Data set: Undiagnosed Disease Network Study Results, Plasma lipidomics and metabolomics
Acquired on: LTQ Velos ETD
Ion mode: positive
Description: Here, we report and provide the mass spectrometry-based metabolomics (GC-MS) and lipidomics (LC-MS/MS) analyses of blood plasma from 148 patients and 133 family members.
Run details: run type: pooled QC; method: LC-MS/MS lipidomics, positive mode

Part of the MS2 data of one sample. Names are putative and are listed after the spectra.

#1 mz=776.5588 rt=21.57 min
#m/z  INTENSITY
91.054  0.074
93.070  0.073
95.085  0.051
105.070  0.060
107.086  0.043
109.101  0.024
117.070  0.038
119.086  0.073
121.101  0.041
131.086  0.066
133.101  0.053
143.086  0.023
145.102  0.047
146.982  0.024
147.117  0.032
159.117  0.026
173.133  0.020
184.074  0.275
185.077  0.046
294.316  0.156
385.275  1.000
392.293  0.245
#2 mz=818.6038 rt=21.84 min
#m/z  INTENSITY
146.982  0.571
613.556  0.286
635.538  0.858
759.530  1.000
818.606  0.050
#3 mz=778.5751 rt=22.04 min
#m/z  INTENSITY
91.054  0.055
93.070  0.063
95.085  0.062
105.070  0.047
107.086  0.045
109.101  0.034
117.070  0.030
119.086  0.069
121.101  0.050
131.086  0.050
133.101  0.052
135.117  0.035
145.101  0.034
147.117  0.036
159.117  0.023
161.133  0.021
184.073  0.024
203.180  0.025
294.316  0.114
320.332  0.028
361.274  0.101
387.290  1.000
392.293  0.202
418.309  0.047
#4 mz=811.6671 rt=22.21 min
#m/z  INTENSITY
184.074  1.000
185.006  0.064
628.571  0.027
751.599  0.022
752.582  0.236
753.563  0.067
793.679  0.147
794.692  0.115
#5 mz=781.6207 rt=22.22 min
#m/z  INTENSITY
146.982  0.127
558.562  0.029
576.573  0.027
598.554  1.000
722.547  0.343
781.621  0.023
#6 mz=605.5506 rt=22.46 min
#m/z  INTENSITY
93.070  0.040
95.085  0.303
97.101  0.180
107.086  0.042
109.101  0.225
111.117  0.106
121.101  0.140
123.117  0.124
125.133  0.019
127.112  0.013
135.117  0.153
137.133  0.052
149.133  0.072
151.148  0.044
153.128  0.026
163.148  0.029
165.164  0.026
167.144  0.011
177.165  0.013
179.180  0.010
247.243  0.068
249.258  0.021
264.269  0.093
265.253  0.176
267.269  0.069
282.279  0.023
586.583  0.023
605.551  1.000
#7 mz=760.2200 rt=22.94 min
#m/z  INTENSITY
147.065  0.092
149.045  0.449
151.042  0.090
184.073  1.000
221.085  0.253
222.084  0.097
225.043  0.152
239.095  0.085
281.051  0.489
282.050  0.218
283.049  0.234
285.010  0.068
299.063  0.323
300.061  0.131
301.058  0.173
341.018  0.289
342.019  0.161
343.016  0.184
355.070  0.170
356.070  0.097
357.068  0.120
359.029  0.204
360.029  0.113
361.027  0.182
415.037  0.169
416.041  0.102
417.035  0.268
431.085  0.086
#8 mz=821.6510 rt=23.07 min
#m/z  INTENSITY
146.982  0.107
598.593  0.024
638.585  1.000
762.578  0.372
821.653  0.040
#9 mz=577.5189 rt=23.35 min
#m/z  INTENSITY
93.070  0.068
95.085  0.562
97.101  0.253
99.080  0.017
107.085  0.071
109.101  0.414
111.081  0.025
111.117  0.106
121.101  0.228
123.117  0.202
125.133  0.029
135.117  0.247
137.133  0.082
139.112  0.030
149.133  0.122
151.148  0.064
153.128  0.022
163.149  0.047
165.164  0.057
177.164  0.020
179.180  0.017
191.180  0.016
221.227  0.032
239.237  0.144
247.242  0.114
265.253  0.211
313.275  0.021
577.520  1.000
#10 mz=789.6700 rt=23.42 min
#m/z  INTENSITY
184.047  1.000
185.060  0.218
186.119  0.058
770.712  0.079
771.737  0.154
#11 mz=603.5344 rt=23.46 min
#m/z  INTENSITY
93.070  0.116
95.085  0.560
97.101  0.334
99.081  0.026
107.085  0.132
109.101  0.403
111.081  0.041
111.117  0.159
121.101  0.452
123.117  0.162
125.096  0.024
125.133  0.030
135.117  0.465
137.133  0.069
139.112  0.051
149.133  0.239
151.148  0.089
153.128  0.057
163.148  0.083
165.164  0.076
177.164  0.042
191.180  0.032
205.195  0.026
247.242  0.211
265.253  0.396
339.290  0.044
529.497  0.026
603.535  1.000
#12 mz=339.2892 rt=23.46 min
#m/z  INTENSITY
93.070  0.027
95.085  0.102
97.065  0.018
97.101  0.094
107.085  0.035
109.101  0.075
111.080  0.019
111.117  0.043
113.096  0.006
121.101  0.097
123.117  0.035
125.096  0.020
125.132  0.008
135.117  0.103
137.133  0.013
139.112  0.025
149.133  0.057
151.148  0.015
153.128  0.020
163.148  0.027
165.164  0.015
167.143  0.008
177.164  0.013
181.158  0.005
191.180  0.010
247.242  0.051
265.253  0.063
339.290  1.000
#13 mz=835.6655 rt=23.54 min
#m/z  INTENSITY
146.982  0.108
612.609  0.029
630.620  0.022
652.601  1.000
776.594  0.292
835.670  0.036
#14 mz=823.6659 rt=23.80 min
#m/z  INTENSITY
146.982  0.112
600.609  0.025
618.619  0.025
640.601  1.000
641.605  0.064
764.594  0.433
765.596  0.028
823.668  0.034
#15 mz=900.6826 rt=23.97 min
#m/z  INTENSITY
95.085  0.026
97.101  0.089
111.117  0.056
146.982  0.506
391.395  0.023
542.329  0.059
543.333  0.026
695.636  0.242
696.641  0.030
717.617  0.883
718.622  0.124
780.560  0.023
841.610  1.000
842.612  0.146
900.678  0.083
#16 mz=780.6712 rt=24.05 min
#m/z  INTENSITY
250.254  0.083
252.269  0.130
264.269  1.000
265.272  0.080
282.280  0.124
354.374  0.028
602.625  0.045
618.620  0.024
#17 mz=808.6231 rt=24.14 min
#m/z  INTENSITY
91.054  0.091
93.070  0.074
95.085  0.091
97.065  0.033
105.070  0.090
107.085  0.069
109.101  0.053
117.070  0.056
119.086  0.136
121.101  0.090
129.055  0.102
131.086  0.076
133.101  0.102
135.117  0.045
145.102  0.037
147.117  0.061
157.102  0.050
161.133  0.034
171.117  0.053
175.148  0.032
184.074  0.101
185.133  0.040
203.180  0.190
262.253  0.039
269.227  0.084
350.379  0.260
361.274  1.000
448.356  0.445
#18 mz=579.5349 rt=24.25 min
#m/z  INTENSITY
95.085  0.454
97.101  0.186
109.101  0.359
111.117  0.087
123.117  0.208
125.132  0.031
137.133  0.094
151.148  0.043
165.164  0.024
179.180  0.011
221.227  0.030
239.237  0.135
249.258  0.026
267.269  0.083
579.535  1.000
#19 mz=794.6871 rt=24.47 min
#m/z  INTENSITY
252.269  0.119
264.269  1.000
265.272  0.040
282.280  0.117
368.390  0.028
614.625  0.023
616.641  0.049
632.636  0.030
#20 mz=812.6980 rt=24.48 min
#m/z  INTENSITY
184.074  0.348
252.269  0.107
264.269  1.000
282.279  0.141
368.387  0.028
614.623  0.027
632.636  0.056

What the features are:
1 (776.5588): The ion is C45H79NO7P+. Class: Glycerophospholipids. Confidence 1.00.
Peaks: 91.054 C7H7+ | 93.070 C7H9+ | 95.085 C7H11+ | 105.070 C8H9+ | 107.086 C8H11+ | 119.086 C9H11+ | 121.101 C9H13+ | 131.086 C10H11+ | 133.101 C10H13+ | 145.102 C11H13+ | 184.074 C5H15NO4P+ | 294.316 C20H40N+ | 385.275 C25H37O3+
2 (818.6038): C46H86NNaO7P+; most likely C46H86NO7P as [M+Na]+. No structure assigned. Class: Glycerophospholipids. Confidence 0.99.
Peaks: 146.982 C2H5NaO4P+ | 759.530 C43H77NaO7P+ loss of C3H9N | 818.606 C46H86NNaO7P+ (precursor)
3 (778.5751): The ion is C45H81NO7P+. Class: Glycerophospholipids.
Peaks: 91.054 C7H7+ | 93.070 C7H9+ | 95.085 C7H11+ | 105.070 C8H9+ | 107.086 C8H11+ | 119.086 C9H11+ | 121.101 C9H13+ | 131.086 C10H11+ | 133.101 C10H13+ | 294.316 C20H40N+ | 361.274 C23H37O3+ | 387.290 C25H39O3+
4 (811.6671): Fragments are those of a sphingomyelin. Mass fits SM 42:3;O2, C47H91N2O6P, as [M+H]+.
Peaks: 184.074 C5H15NO4P+
5 (781.6207): C43H87N2NaO6P+; most likely C43H87N2O6P as [M+Na]+. No structure assigned. Class: Sphingolipids. Confidence 0.95.
Peaks: 146.982 C2H5NaO4P+ | 722.547 C40H78NNaO6P+ loss of C3H9N | 781.621 C43H87N2NaO6P+ (precursor)
6 (605.5506): The ion is C39H73O4+. Class: Glycerolipids. Confidence 1.00.
Peaks: 93.070 C7H9+ | 95.085 C7H11+ | 97.101 C7H13+ | 107.086 C8H11+ | 109.101 C8H13+ | 111.117 C8H15+ | 121.101 C9H13+ | 123.117 C9H15+ | 125.133 C9H17+ | 127.112 C8H15O+ | 135.117 C10H15+ | 137.133 C10H17+ | 149.133 C11H17+ | 151.148 C11H19+ | 153.128 C10H17O+ | 163.148 C12H19+ | 165.164 C12H21+ | 177.165 C13H21+ | 247.243 C18H31+ | 249.258 C18H33+ | 265.253 C18H33O+ | 267.269 C18H35O+ | 605.551 C39H73O4+ (precursor)
7 (760.2200): Unassigned.
8 (821.6510): C46H91N2NaO6P+; most likely C46H91N2O6P as [M+Na]+. No structure assigned. Class: Sphingolipids. Confidence 0.99.
Peaks: 146.982 C2H5NaO4P+ | 762.578 C43H82NNaO6P+ loss of C3H9N | 821.653 C46H91N2NaO6P+ (precursor)
9 (577.5189): The ion is C37H69O4+. Class: Glycerolipids.
Peaks: 93.070 C7H9+ | 95.085 C7H11+ | 97.101 C7H13+ | 107.085 C8H11+ | 109.101 C8H13+ | 111.081 C7H11O+ | 111.117 C8H15+ | 121.101 C9H13+ | 123.117 C9H15+ | 125.133 C9H17+ | 135.117 C10H15+ | 137.133 C10H17+ | 139.112 C9H15O+ | 149.133 C11H17+ | 151.148 C11H19+ | 163.149 C12H19+ | 165.164 C12H21+ | 221.227 C16H29+ | 239.237 C16H31O+ | 247.242 C18H31+ | 265.253 C18H33O+ | 577.520 C37H69O4+ (precursor)
10 (789.6700): Unassigned.
11 (603.5344): The ion is C39H71O4+. Class: Glycerolipids.
Peaks: 93.070 C7H9+ | 95.085 C7H11+ | 97.101 C7H13+ | 99.081 C6H11O+ | 107.085 C8H11+ | 109.101 C8H13+ | 111.081 C7H11O+ | 111.117 C8H15+ | 121.101 C9H13+ | 123.117 C9H15+ | 125.096 C8H13O+ | 125.133 C9H17+ | 135.117 C10H15+ | 137.133 C10H17+ | 139.112 C9H15O+ | 149.133 C11H17+ | 151.148 C11H19+ | 153.128 C10H17O+ | 163.148 C12H19+ | 165.164 C12H21+ | 177.164 C13H21+ | 191.180 C14H23+ | 205.195 C15H25+ | 247.242 C18H31+ | 265.253 C18H33O+ | 339.290 C21H39O3+ | 529.497 C36H65O2+ loss of C3H6O2 | 603.535 C39H71O4+ (precursor)
12 (339.2892): The ion is C21H39O3+. Confidence 1.00.
Peaks: 93.070 C7H9+ | 95.085 C7H11+ | 97.065 C6H9O+ | 97.101 C7H13+ | 107.085 C8H11+ | 109.101 C8H13+ | 111.080 C7H11O+ | 111.117 C8H15+ | 113.096 C7H13O+ | 121.101 C9H13+ | 123.117 C9H15+ | 125.096 C8H13O+ | 125.132 C9H17+ | 135.117 C10H15+ | 137.133 C10H17+ | 139.112 C9H15O+ | 149.133 C11H17+ loss of C10H22O3 | 151.148 C11H19+ loss of C10H20O3 | 153.128 C10H17O+ loss of C11H22O2 | 163.148 C12H19+ loss of C9H20O3 | 165.164 C12H21+ loss of C9H18O3 | 167.143 C11H19O+ loss of C10H20O2 | 177.164 C13H21+ loss of C8H18O3 | 191.180 C14H23+ loss of C7H16O3 | 247.242 C18H31+ loss of C3H8O3 | 265.253 C18H33O+ loss of C3H6O2 | 339.290 C21H39O3+ (precursor)
13 (835.6655): Lipid SM 42:2;O2 (C47H93N2O6P, [M+Na]+); chains and positions are not fixed. Confidence 0.95.
Peaks: 146.982 C2H5NaO4P+ | 776.594 C44H84NNaO6P+ loss of C3H9N | 835.670 C47H93N2NaO6P+ (precursor)
14 (823.6659): C46H93N2NaO6P+; most likely C46H93N2O6P as [M+Na]+. No structure assigned. Class: Sphingolipids.
Peaks: 146.982 C2H5NaO4P+ | 764.594 C43H84NNaO6P+ loss of C3H9N | 823.668 C46H93N2NaO6P+ (precursor)
15 (900.6826): C52H96NNaO7P+; most likely C52H96NO7P as [M+Na]+. No structure assigned. Class: Glycerophospholipids.
Peaks: 97.101 C7H13+ | 111.117 C8H15+ | 146.982 C2H5NaO4P+ | 841.610 C49H87NaO7P+ loss of C3H9N | 900.678 C52H96NNaO7P+ (precursor)
16 (780.6712): C47H90NO7+; most likely C47H91NO8 as [M+H-H2O]+. No structure assigned. Class: Sphingolipids.
Peaks: 250.254 C17H32N+ | 252.269 C17H34N+ | 264.269 C18H34N+ | 282.280 C18H36NO+ | 602.625 C41H80NO+ loss of C6H10O6
17 (808.6231): The ion is C47H87NO7P+. Class: Glycerophospholipids. Confidence 0.99.
Peaks: 91.054 C7H7+ | 93.070 C7H9+ | 95.085 C7H11+ | 105.070 C8H9+ | 107.085 C8H11+ | 109.101 C8H13+ | 117.070 C9H9+ | 119.086 C9H11+ | 121.101 C9H13+ | 129.055 C6H9O3+ | 131.086 C10H11+ | 133.101 C10H13+ | 135.117 C10H15+ | 147.117 C11H15+ | 157.102 C12H13+ | 171.117 C13H15+ | 184.074 C5H15NO4P+ | 185.133 C14H17+ | 203.180 C15H23+ | 269.227 C20H29+ | 350.379 C24H48N+ | 361.274 C23H37O3+ | 448.356 C24H51NO4P+
18 (579.5349): The ion is C37H71O4+. Class: Glycerolipids.
Peaks: 95.085 C7H11+ | 97.101 C7H13+ | 109.101 C8H13+ | 111.117 C8H15+ | 123.117 C9H15+ | 125.132 C9H17+ | 137.133 C10H17+ | 151.148 C11H19+ | 165.164 C12H21+ | 221.227 C16H29+ | 239.237 C16H31O+ | 249.258 C18H33+ | 267.269 C18H35O+ | 579.535 C37H71O4+ (precursor)
19 (794.6871): C48H92NO7+; most likely C48H93NO8 as [M+H-H2O]+. No structure assigned. Class: Sphingolipids. Confidence 0.99.
Peaks: 252.269 C17H34N+ | 264.269 C18H34N+ | 282.280 C18H36NO+ | 616.641 C42H82NO+ loss of C6H10O6
20 (812.6980): Level 3: HexCer 18:1;O2/24:0 | C48H93NO8 | [M+H]+. Double-bond positions are not determined.
Peaks: 252.269 C17H34N+ | 264.269 C18H34N+ | 282.279 C18H36NO+ | 632.636 C42H82NO2+ loss of C6H12O6
